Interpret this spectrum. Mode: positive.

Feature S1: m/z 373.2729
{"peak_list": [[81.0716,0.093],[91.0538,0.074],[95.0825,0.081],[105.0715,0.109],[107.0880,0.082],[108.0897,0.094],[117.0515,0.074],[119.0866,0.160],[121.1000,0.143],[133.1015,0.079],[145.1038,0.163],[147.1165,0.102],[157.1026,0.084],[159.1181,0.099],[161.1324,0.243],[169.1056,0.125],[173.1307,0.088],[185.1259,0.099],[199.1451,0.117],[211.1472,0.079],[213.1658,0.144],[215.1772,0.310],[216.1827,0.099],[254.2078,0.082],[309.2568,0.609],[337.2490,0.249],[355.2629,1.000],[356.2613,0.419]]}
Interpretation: Composition C24H37O3+; not identified further. Likely class: Steroids and steroid derivatives. Confidence 1.00. Observed at 5.0 min.
Fragment ions: 91.0538 C7H7+; 121.1000 C9H13+; 133.1015 C10H13+; 147.1165 C11H15+; 161.1324 C12H17+; 211.1472 C16H19+; 309.2568 C23H33+ loss of CH2O2 + H2O; 355.2629 C24H35O2+ loss of H2O

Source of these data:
Organism: Homo sapiens
Mass spectrometer: maXis
Run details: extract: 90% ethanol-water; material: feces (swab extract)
Study: AMG Veg 500 09222016
Repository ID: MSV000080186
